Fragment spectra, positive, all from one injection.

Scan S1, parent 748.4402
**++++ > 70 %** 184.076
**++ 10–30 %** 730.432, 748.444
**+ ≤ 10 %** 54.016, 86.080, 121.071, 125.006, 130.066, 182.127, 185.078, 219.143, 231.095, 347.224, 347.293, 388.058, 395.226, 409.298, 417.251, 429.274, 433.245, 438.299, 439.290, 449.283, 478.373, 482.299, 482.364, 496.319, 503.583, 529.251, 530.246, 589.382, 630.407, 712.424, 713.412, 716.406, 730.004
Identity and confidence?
Best formula C48H56F3N3O as [M+H]+; not identified further. Eluted at 7.0 min.
Peak assignments: 417.251 C25H32F3N2+; 439.290 C28H37F2N2+; 496.319 C32H41F3N+; 713.412 C48H52F3N2+; 730.432 C48H55F3N3+; 748.444 C48H57F3N3O+ (precursor)

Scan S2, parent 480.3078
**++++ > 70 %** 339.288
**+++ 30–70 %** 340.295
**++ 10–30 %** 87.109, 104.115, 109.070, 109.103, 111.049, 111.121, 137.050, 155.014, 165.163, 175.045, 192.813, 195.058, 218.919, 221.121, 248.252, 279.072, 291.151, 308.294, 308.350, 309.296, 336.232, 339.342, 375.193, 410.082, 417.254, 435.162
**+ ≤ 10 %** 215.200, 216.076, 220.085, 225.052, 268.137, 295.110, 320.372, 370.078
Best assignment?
lysophosphatidylethanolamine; LPE 18:1; C23H46NO7P; [M+H]+. Eluted at 6.9 min.
Peak assignments: 165.163 C12H21+; 215.200 C13H27O2+; 225.052 C7H14O6P+; 308.294 C20H38NO+; 339.288 C21H39O3+

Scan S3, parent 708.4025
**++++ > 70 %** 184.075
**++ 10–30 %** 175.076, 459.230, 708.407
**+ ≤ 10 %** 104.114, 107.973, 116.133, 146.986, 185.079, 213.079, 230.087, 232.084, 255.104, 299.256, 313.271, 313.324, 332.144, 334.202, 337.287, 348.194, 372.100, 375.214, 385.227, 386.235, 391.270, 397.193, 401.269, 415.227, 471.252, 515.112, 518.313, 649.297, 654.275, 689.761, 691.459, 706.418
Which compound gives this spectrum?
Level 4: C41H50FN7O3 | [M+H]+. Eluted at 6.7 min.
Peak assignments: 175.076 C8H12FO3+; 255.104 C14H12FN4+; 299.256 C14H31N6O+; 313.271 C15H33N6O+; 391.270 C21H35N4O3+; 518.313 C30H40N5O3+; 708.407 C41H51FN7O3+ (precursor)

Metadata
Organism or sample type: Mus musculus
Mass spectrometer: maXis
Preparation in this study: Tissue and swab extracts in ethanol-water (9:1) or methanol-water (1:1) with sulfa drug internal standards; reverse phase C18 LC-MS, ESI positive, maXis impact HD QTOF.
Method: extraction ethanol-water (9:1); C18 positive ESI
Genotype: specific pathogen free
Extract: ethanol-water (9:1)
Sex: female
Health: healthy
Dataset: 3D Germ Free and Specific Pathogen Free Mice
Tags: mouse
Accession: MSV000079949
